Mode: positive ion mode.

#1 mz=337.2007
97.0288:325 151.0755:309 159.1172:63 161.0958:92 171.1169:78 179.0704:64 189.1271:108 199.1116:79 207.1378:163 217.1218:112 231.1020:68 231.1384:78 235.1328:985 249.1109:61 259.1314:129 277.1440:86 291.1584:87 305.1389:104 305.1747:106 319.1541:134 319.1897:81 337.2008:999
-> The ion is C19H29O5+. Elutes at 523 s.
Peaks: m/z 337.2008 C19H29O5+ (precursor); m/z 305.1747 C18H25O4+ loss of CH4O; m/z 277.1440 C16H21O4+ loss of C3H8O; m/z 235.1328 C14H19O3+ loss of C5H10O2; m/z 231.1384 C15H19O2+ loss of C4H10O3; m/z 207.1378 C13H19O2+ loss of C6H10O3; m/z 179.0704 C10H11O3+ loss of C9H18O2; m/z 171.1169 C13H15+ loss of C6H14O5; m/z 161.0958 C11H13O+ loss of C8H16O4; m/z 159.1172 C12H15+ loss of C7H14O5; m/z 151.0755 C9H11O2+ loss of C10H18O3; m/z 97.0288 C5H5O2+

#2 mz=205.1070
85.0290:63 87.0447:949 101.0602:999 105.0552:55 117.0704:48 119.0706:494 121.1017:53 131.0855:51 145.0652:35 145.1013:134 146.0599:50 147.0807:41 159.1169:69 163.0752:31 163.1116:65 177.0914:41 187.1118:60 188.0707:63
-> Ion C9H17O5+, likely [M+H]+ of C9H16O5; structure open. Elutes at 561 s.
Peaks: m/z 119.0706 C5H11O3+ loss of C4H6O2; m/z 105.0552 C4H9O3+ loss of C5H8O2; m/z 101.0602 C5H9O2+ loss of C4H8O3; m/z 87.0447 C4H7O2+ loss of C5H10O3; m/z 85.0290 C4H5O2+ loss of C5H12O3

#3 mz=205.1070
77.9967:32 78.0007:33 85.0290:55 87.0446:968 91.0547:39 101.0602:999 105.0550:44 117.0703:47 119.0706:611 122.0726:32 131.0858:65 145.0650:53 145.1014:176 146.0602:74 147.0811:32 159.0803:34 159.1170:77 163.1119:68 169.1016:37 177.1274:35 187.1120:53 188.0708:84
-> Ion C9H17O5+, likely [M+H]+ of C9H16O5; structure open. Elutes at 579 s.
Peaks: m/z 119.0706 C5H11O3+ loss of C4H6O2; m/z 105.0550 C4H9O3+ loss of C5H8O2; m/z 101.0602 C5H9O2+ loss of C4H8O3; m/z 87.0446 C4H7O2+ loss of C5H10O3; m/z 85.0290 C4H5O2+ loss of C5H12O3

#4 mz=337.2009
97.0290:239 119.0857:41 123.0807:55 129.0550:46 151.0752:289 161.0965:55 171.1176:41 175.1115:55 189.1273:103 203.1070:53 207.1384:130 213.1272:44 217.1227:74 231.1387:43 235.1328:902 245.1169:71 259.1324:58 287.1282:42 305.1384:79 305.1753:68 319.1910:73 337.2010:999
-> The ion is C19H29O5+. Elutes at 571 s.
Peaks: m/z 337.2010 C19H29O5+ (precursor); m/z 319.1910 C19H27O4+ loss of H2O; m/z 305.1753 C18H25O4+ loss of CH4O; m/z 235.1328 C14H19O3+ loss of C5H10O2; m/z 231.1387 C15H19O2+ loss of C4H10O3; m/z 217.1227 C14H17O2+ loss of C5H12O3; m/z 207.1384 C13H19O2+ loss of C6H10O3; m/z 203.1070 C13H15O2+ loss of C6H14O3; m/z 189.1273 C13H17O+ loss of C6H12O4; m/z 175.1115 C12H15O+ loss of C7H14O4; m/z 171.1176 C13H15+ loss of C6H14O5; m/z 161.0965 C11H13O+ loss of C8H16O4; m/z 151.0752 C9H11O2+ loss of C10H18O3; m/z 129.0550 C6H9O3+; m/z 123.0807 C8H11O+; m/z 119.0857 C9H11+; m/z 97.0290 C5H5O2+

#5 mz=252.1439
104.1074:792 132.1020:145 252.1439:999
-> Ion formula probably C10H22NO6+. Elutes at 528 s.
Peaks: m/z 252.1439 C10H22NO6+ (precursor); m/z 132.1020 C6H14NO2+ loss of C4H8O4; m/z 104.1074 C5H14NO+ loss of C5H8O5

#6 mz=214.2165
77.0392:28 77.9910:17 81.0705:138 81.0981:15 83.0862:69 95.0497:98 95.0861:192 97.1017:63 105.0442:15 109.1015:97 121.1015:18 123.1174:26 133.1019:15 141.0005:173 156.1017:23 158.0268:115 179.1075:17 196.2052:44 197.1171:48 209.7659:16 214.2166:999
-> The ion is C13H28NO+. Elutes at 563 s.
Peaks: m/z 214.2166 C13H28NO+ (precursor); m/z 109.1015 C8H13+ loss of C5H15NO; m/z 97.1017 C7H13+ loss of C6H15NO; m/z 95.0861 C7H11+ loss of C6H17NO; m/z 83.0862 C6H11+ loss of C7H17NO; m/z 81.0705 C6H9+ loss of C7H19NO

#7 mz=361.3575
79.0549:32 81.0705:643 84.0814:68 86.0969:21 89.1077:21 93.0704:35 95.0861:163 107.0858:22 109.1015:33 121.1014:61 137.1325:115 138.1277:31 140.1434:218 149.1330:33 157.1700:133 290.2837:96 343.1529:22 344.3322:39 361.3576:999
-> Ion C24H45N2+, likely [M+H]+ of C24H44N2; structure open. Elutes at 524 s.
Possible structures for C24H44N2 [M+H]+ (probability): CC(C)=CCCC(C)=CCCC(C)=CCN(CC=C(C)C)CCCCN (in silico) 0.21; none of these 0.79
Peaks: m/z 361.3576 C24H45N2+ (precursor); m/z 344.3322 C24H42N+ loss of NH3; m/z 157.1700 C9H21N2+; m/z 149.1330 C11H17+; m/z 140.1434 C9H18N+; m/z 138.1277 C9H16N+; m/z 137.1325 C10H17+; m/z 121.1014 C9H13+; m/z 109.1015 C8H13+; m/z 95.0861 C7H11+; m/z 93.0704 C7H9+; m/z 84.0814 C5H10N+; m/z 81.0705 C6H9+; m/z 79.0549 C6H7+

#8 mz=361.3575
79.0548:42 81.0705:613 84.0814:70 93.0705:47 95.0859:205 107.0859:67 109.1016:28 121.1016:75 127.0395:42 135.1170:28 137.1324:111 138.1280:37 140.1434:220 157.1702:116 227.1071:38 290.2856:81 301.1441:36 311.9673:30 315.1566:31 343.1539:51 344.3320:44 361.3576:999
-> Ion C24H45N2+, likely [M+H]+ of C24H44N2; structure open. Elutes at 535 s.
Possible structures for C24H44N2 [M+H]+ (probability): CC(C)=CCCC(C)=CCCC(C)=CCN(CC=C(C)C)CCCCN (in silico) 0.21; none of these 0.79
Peaks: m/z 361.3576 C24H45N2+ (precursor); m/z 344.3320 C24H42N+ loss of NH3; m/z 290.2856 C20H36N+ loss of C4H9N; m/z 157.1702 C9H21N2+; m/z 140.1434 C9H18N+; m/z 138.1280 C9H16N+; m/z 137.1324 C10H17+; m/z 135.1170 C10H15+; m/z 121.1016 C9H13+; m/z 109.1016 C8H13+; m/z 107.0859 C8H11+; m/z 95.0859 C7H11+; m/z 93.0705 C7H9+; m/z 84.0814 C5H10N+; m/z 81.0705 C6H9+; m/z 79.0548 C6H7+

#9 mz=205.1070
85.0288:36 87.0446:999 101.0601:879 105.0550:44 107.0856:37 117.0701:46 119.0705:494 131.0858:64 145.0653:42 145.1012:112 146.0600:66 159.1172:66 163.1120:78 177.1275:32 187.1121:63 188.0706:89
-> Ion C9H17O5+, likely [M+H]+ of C9H16O5; structure open. Elutes at 546 s.
Peaks: m/z 119.0705 C5H11O3+ loss of C4H6O2; m/z 105.0550 C4H9O3+ loss of C5H8O2; m/z 101.0601 C5H9O2+ loss of C4H8O3; m/z 87.0446 C4H7O2+ loss of C5H10O3

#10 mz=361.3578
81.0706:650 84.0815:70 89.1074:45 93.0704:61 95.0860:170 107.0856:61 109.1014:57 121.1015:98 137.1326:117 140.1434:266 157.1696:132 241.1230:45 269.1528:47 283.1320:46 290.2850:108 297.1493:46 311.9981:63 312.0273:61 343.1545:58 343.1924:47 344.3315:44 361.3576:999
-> Ion C24H45N2+, likely [M+H]+ of C24H44N2; structure open. Elutes at 551 s.
Possible structures for C24H44N2 [M+H]+ (probability): CC(C)=CCCC(C)=CCCC(C)=CCN(CC=C(C)C)CCCCN (in silico) 0.21; none of these 0.79
Peaks: m/z 361.3576 C24H45N2+ (precursor); m/z 344.3315 C24H42N+ loss of NH3; m/z 290.2850 C20H36N+ loss of C4H9N; m/z 157.1696 C9H21N2+; m/z 140.1434 C9H18N+; m/z 137.1326 C10H17+; m/z 121.1015 C9H13+; m/z 109.1014 C8H13+; m/z 107.0856 C8H11+; m/z 95.0860 C7H11+; m/z 93.0704 C7H9+; m/z 89.1074 C4H13N2+; m/z 84.0815 C5H10N+; m/z 81.0706 C6H9+

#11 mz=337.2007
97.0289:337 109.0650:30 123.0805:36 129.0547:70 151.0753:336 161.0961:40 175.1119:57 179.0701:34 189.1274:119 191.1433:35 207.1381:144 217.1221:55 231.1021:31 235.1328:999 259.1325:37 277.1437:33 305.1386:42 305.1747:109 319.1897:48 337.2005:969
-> The ion is C19H29O5+. Elutes at 550 s.
Peaks: m/z 337.2005 C19H29O5+ (precursor); m/z 305.1747 C18H25O4+ loss of CH4O; m/z 235.1328 C14H19O3+ loss of C5H10O2; m/z 207.1381 C13H19O2+ loss of C6H10O3; m/z 189.1274 C13H17O+ loss of C6H12O4; m/z 175.1119 C12H15O+ loss of C7H14O4; m/z 161.0961 C11H13O+ loss of C8H16O4; m/z 151.0753 C9H11O2+ loss of C10H18O3; m/z 129.0547 C6H9O3+; m/z 97.0289 C5H5O2+

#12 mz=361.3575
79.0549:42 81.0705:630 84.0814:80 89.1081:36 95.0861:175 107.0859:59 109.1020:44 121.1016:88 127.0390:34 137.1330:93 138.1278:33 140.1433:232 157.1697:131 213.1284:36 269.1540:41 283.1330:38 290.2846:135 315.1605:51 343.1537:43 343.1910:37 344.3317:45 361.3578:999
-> Ion C24H45N2+, likely [M+H]+ of C24H44N2; structure open. Elutes at 540 s.
Possible structures for C24H44N2 [M+H]+ (probability): CC(C)=CCCC(C)=CCCC(C)=CCN(CC=C(C)C)CCCCN (in silico) 0.21; none of these 0.79
Peaks: m/z 361.3578 C24H45N2+ (precursor); m/z 344.3317 C24H42N+ loss of NH3; m/z 290.2846 C20H36N+ loss of C4H9N; m/z 157.1697 C9H21N2+; m/z 140.1433 C9H18N+; m/z 138.1278 C9H16N+; m/z 137.1330 C10H17+; m/z 121.1016 C9H13+; m/z 109.1020 C8H13+; m/z 107.0859 C8H11+; m/z 95.0861 C7H11+; m/z 89.1081 C4H13N2+; m/z 84.0814 C5H10N+; m/z 81.0705 C6H9+; m/z 79.0549 C6H7+

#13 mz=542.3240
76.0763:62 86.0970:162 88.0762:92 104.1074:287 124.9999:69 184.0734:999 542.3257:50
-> Lipid: LPC 20:5 (C28H48NO7P, [M+H]+). The chain is known only by its carbons and double bonds. Elutes at 568 s.
Peaks: m/z 542.3257 C28H49NO7P+ (precursor); m/z 184.0734 C5H15NO4P+; m/z 124.9999 C2H6O4P+; m/z 104.1074 C5H14NO+; m/z 88.0762 C4H10NO+; m/z 86.0970 C5H12N+; m/z 76.0763 C3H10NO+

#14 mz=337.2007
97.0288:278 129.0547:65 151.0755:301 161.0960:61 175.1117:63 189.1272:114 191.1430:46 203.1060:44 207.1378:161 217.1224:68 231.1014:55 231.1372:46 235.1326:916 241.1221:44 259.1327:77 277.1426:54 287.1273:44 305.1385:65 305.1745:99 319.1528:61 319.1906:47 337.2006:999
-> Ion C19H29O5+, likely [M+H]+ of C19H28O5; structure open. Elutes at 539 s.
Peaks: m/z 337.2006 C19H29O5+ (precursor); m/z 319.1906 C19H27O4+ loss of H2O; m/z 305.1745 C18H25O4+ loss of CH4O; m/z 259.1327 C16H19O3+ loss of C3H10O2; m/z 241.1221 C16H17O2+ loss of C3H12O3; m/z 235.1326 C14H19O3+ loss of C5H10O2; m/z 217.1224 C14H17O2+ loss of C5H12O3; m/z 207.1378 C13H19O2+ loss of C6H10O3; m/z 191.1430 C13H19O+ loss of C6H10O4; m/z 189.1272 C13H17O+ loss of C6H12O4; m/z 175.1117 C12H15O+ loss of C7H14O4; m/z 161.0960 C11H13O+ loss of C8H16O4; m/z 151.0755 C9H11O2+ loss of C10H18O3; m/z 129.0547 C6H9O3+; m/z 97.0288 C5H5O2+

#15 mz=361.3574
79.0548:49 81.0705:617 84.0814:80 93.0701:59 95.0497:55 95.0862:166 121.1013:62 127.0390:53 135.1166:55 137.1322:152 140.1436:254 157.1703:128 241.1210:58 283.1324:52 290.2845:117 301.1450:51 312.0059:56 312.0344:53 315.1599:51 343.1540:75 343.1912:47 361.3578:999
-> Ion C24H45N2+, likely [M+H]+ of C24H44N2; structure open. Elutes at 514 s.
Possible structures for C24H44N2 [M+H]+ (probability): CC(C)=CCCC(C)=CCCC(C)=CCN(CC=C(C)C)CCCCN (in silico) 0.21; none of these 0.79
Peaks: m/z 361.3578 C24H45N2+ (precursor); m/z 290.2845 C20H36N+ loss of C4H9N; m/z 157.1703 C9H21N2+; m/z 140.1436 C9H18N+; m/z 137.1322 C10H17+; m/z 135.1166 C10H15+; m/z 121.1013 C9H13+; m/z 95.0862 C7H11+; m/z 93.0701 C7H9+; m/z 84.0814 C5H10N+; m/z 81.0705 C6H9+; m/z 79.0548 C6H7+

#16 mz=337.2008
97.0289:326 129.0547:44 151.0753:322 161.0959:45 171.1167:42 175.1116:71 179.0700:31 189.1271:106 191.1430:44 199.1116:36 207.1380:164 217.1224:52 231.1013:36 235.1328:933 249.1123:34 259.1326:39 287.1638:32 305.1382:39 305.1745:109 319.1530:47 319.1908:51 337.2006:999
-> Ion C19H29O5+, likely [M+H]+ of C19H28O5; structure open. Elutes at 528 s.
Peaks: m/z 337.2006 C19H29O5+ (precursor); m/z 319.1908 C19H27O4+ loss of H2O; m/z 305.1745 C18H25O4+ loss of CH4O; m/z 259.1326 C16H19O3+ loss of C3H10O2; m/z 235.1328 C14H19O3+ loss of C5H10O2; m/z 217.1224 C14H17O2+ loss of C5H12O3; m/z 207.1380 C13H19O2+ loss of C6H10O3; m/z 191.1430 C13H19O+ loss of C6H10O4; m/z 175.1116 C12H15O+ loss of C7H14O4; m/z 171.1167 C13H15+ loss of C6H14O5; m/z 161.0959 C11H13O+ loss of C8H16O4; m/z 151.0753 C9H11O2+ loss of C10H18O3; m/z 129.0547 C6H9O3+; m/z 97.0289 C5H5O2+

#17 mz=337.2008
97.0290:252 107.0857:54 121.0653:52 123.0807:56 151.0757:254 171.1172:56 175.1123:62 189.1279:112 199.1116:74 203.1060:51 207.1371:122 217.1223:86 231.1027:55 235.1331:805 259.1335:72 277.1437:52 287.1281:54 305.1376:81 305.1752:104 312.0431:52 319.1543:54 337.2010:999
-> Ion C19H29O5+, likely [M+H]+ of C19H28O5; structure open. Elutes at 566 s.
Peaks: m/z 337.2010 C19H29O5+ (precursor); m/z 305.1752 C18H25O4+ loss of CH4O; m/z 277.1437 C16H21O4+ loss of C3H8O; m/z 259.1335 C16H19O3+ loss of C3H10O2; m/z 235.1331 C14H19O3+ loss of C5H10O2; m/z 217.1223 C14H17O2+ loss of C5H12O3; m/z 189.1279 C13H17O+ loss of C6H12O4; m/z 175.1123 C12H15O+ loss of C7H14O4; m/z 171.1172 C13H15+ loss of C6H14O5; m/z 151.0757 C9H11O2+ loss of C10H18O3; m/z 123.0807 C8H11O+; m/z 121.0653 C8H9O+; m/z 107.0857 C8H11+; m/z 97.0290 C5H5O2+

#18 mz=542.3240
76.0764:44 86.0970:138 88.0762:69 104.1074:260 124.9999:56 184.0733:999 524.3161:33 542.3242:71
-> Lipid: LPC 20:5 (C28H48NO7P, [M+H]+). The chain is known only by its carbons and double bonds. Elutes at 585 s.
Peaks: m/z 542.3242 C28H49NO7P+ (precursor); m/z 184.0733 C5H15NO4P+; m/z 124.9999 C2H6O4P+; m/z 104.1074 C5H14NO+; m/z 88.0762 C4H10NO+; m/z 86.0970 C5H12N+; m/z 76.0764 C3H10NO+

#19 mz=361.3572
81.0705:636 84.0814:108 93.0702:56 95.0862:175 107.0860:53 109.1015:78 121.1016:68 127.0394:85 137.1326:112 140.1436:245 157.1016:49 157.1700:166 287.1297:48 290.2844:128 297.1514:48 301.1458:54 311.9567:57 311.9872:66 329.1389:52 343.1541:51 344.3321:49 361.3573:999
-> Ion C24H45N2+, likely [M+H]+ of C24H44N2; structure open. Elutes at 580 s.
Possible structures for C24H44N2 [M+H]+ (probability): CC(C)=CCCC(C)=CCCC(C)=CCN(CC=C(C)C)CCCCN (in silico) 0.21; none of these 0.79
Peaks: m/z 361.3573 C24H45N2+ (precursor); m/z 344.3321 C24H42N+ loss of NH3; m/z 290.2844 C20H36N+ loss of C4H9N; m/z 157.1700 C9H21N2+; m/z 157.1016 C12H13+; m/z 140.1436 C9H18N+; m/z 137.1326 C10H17+; m/z 121.1016 C9H13+; m/z 109.1015 C8H13+; m/z 107.0860 C8H11+; m/z 95.0862 C7H11+; m/z 93.0702 C7H9+; m/z 84.0814 C5H10N+; m/z 81.0705 C6H9+

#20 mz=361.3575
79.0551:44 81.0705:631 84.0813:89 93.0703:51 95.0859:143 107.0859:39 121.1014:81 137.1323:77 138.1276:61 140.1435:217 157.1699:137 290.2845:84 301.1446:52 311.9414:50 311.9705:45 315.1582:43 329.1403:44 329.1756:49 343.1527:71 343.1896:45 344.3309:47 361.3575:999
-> Ion C24H45N2+, likely [M+H]+ of C24H44N2; structure open. Elutes at 545 s.
Possible structures for C24H44N2 [M+H]+ (probability): CC(C)=CCCC(C)=CCCC(C)=CCN(CC=C(C)C)CCCCN (in silico) 0.21; none of these 0.79
Peaks: m/z 361.3575 C24H45N2+ (precursor); m/z 344.3309 C24H42N+ loss of NH3; m/z 290.2845 C20H36N+ loss of C4H9N; m/z 157.1699 C9H21N2+; m/z 140.1435 C9H18N+; m/z 138.1276 C9H16N+; m/z 137.1323 C10H17+; m/z 121.1014 C9H13+; m/z 107.0859 C8H11+; m/z 95.0859 C7H11+; m/z 93.0703 C7H9+; m/z 84.0813 C5H10N+; m/z 81.0705 C6H9+; m/z 79.0551 C6H7+

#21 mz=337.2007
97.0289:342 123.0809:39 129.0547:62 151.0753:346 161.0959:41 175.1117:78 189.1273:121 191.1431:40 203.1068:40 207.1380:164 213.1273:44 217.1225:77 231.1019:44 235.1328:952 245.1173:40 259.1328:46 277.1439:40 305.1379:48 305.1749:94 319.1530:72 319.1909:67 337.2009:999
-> Ion C19H29O5+, likely [M+H]+ of C19H28O5; structure open. Elutes at 544 s.
Peaks: m/z 337.2009 C19H29O5+ (precursor); m/z 319.1909 C19H27O4+ loss of H2O; m/z 305.1749 C18H25O4+ loss of CH4O; m/z 277.1439 C16H21O4+ loss of C3H8O; m/z 259.1328 C16H19O3+ loss of C3H10O2; m/z 235.1328 C14H19O3+ loss of C5H10O2; m/z 217.1225 C14H17O2+ loss of C5H12O3; m/z 207.1380 C13H19O2+ loss of C6H10O3; m/z 203.1068 C13H15O2+ loss of C6H14O3; m/z 191.1431 C13H19O+ loss of C6H10O4; m/z 189.1273 C13H17O+ loss of C6H12O4; m/z 175.1117 C12H15O+ loss of C7H14O4; m/z 161.0959 C11H13O+ loss of C8H16O4; m/z 151.0753 C9H11O2+ loss of C10H18O3; m/z 129.0547 C6H9O3+; m/z 123.0809 C8H11O+; m/z 97.0289 C5H5O2+

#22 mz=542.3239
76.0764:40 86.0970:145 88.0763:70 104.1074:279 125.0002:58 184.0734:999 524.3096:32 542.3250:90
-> [M+H]+ of LPC 20:5, C28H48NO7P (rule-based lipid annotation). Elutes at 579 s.
Peaks: m/z 542.3250 C28H49NO7P+ (precursor); m/z 184.0734 C5H15NO4P+; m/z 125.0002 C2H6O4P+; m/z 104.1074 C5H14NO+; m/z 88.0763 C4H10NO+; m/z 86.0970 C5H12N+

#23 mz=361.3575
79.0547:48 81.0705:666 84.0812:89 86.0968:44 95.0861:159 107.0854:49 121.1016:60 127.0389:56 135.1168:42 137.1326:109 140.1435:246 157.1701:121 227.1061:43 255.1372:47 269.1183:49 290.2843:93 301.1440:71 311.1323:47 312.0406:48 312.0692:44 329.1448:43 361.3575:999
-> Ion C24H45N2+, likely [M+H]+ of C24H44N2; structure open. Elutes at 562 s.
Possible structures for C24H44N2 [M+H]+ (probability): CC(C)=CCCC(C)=CCCC(C)=CCN(CC=C(C)C)CCCCN (in silico) 0.21; none of these 0.79
Peaks: m/z 361.3575 C24H45N2+ (precursor); m/z 290.2843 C20H36N+ loss of C4H9N; m/z 157.1701 C9H21N2+; m/z 140.1435 C9H18N+; m/z 137.1326 C10H17+; m/z 135.1168 C10H15+; m/z 121.1016 C9H13+; m/z 107.0854 C8H11+; m/z 95.0861 C7H11+; m/z 86.0968 C5H12N+; m/z 84.0812 C5H10N+; m/z 81.0705 C6H9+; m/z 79.0547 C6H7+

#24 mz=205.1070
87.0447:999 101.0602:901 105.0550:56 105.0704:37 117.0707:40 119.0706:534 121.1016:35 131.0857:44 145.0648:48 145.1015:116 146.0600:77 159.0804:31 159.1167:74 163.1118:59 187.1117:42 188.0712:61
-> Ion C9H17O5+, likely [M+H]+ of C9H16O5; structure open. Elutes at 512 s.
Peaks: m/z 119.0706 C5H11O3+ loss of C4H6O2; m/z 105.0550 C4H9O3+ loss of C5H8O2; m/z 101.0602 C5H9O2+ loss of C4H8O3; m/z 87.0447 C4H7O2+ loss of C5H10O3

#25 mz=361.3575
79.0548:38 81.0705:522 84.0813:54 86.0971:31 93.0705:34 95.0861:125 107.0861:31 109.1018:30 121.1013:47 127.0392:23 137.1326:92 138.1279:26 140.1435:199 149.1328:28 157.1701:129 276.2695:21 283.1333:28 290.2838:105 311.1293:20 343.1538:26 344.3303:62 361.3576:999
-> Ion C24H45N2+, likely [M+H]+ of C24H44N2; structure open. Elutes at 530 s.
Possible structures for C24H44N2 [M+H]+ (probability): CC(C)=CCCC(C)=CCCC(C)=CCN(CC=C(C)C)CCCCN (in silico) 0.21; none of these 0.79
Peaks: m/z 361.3576 C24H45N2+ (precursor); m/z 157.1701 C9H21N2+; m/z 149.1328 C11H17+; m/z 140.1435 C9H18N+; m/z 138.1279 C9H16N+; m/z 137.1326 C10H17+; m/z 121.1013 C9H13+; m/z 109.1018 C8H13+; m/z 107.0861 C8H11+; m/z 95.0861 C7H11+; m/z 93.0705 C7H9+; m/z 86.0971 C5H12N+; m/z 84.0813 C5H10N+; m/z 81.0705 C6H9+; m/z 79.0548 C6H7+

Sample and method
Source given for the study: environmental samples
Mass spectrometer: Q Exactive
Preparation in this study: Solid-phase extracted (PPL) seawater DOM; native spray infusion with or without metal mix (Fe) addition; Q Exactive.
Method: native electrospray, Q Exactive
Treatment: no metal added
Setting: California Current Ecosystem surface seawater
Material: surface seawater DOM (PPL extract)
Dataset: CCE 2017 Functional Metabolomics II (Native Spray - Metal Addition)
